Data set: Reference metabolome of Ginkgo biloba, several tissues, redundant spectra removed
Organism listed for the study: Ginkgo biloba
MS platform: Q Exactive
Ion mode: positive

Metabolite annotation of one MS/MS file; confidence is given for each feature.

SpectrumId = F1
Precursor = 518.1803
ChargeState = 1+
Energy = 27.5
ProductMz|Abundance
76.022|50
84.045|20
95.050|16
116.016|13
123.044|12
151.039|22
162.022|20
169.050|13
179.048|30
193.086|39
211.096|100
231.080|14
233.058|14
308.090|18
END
C21H32N3O10S+; most likely C21H31N3O10S as [M+H]+. No structure assigned. (p = 0.94).
Peak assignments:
- 76.022 C2H6NS+
- 84.045 C4H6NO+
- 95.050 C6H7O+
- 116.016 C4H6NOS+
- 123.044 C7H7O2+
- 151.039 C8H7O3+
- 162.022 C5H8NO3S+
- 169.050 C8H9O4+
- 193.086 C11H13O3+
- 211.096 C11H15O4+
- 231.080 C9H15N2O3S+
- 308.090 C15H16O7+•

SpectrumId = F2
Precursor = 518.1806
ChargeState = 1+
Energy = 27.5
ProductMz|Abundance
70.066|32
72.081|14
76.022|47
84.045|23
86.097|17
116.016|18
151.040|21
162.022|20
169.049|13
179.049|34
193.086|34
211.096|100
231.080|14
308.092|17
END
C21H32N3O10S+; most likely C21H31N3O10S as [M+H]+. No structure assigned. (p = 0.94).
Peak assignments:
- 70.066 C4H8N+
- 72.081 C4H10N+
- 76.022 C2H6NS+
- 84.045 C4H6NO+
- 86.097 C5H12N+
- 116.016 C4H6NOS+
- 151.040 C8H7O3+
- 162.022 C5H8NO3S+
- 169.049 C8H9O4+
- 193.086 C11H13O3+
- 211.096 C11H15O4+
- 231.080 C9H15N2O3S+

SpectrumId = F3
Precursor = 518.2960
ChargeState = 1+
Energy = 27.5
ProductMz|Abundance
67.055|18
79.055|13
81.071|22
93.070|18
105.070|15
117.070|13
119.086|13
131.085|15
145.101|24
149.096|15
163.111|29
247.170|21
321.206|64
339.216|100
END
C25H44NO10+; most likely C25H40O10 as [M+NH4]+. No structure assigned. (p = 0.92).
Peak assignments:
- 67.055 C5H7+
- 79.055 C6H7+
- 81.071 C6H9+
- 93.070 C7H9+
- 105.070 C8H9+
- 117.070 C9H9+
- 119.086 C9H11+
- 131.085 C10H11+
- 145.101 C11H13+
- 149.096 C10H13O+
- 163.111 C11H15O+
- 247.170 C16H23O2+
- 321.206 C19H29O4+ (C6H15NO6 lost)
- 339.216 C19H31O5+ (C6H13NO5 lost)

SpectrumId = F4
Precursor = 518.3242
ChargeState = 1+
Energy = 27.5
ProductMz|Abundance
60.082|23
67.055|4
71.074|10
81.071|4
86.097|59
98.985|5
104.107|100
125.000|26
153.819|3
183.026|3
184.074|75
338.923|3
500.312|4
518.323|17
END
[M+H]+ of LPC 18:3, C26H48NO7P (rule-based lipid annotation). Double-bond position and branching are not determined.
Peak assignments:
- 60.082 C3H10N+
- 67.055 C5H7+
- 86.097 C5H12N+
- 98.985 H4O4P+
- 104.107 C5H14NO+
- 125.000 C2H6O4P+
- 184.074 C5H15NO4P+
- 518.323 precursor

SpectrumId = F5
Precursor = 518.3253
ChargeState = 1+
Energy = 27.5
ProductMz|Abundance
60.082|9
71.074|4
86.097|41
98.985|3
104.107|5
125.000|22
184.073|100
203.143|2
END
lysophosphatidylcholine; LPC 18:3; C26H48NO7P; [M+H]+.
Peak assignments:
- 60.082 C3H10N+
- 86.097 C5H12N+
- 104.107 C5H14NO+
- 125.000 C2H6O4P+
- 184.073 C5H15NO4P+
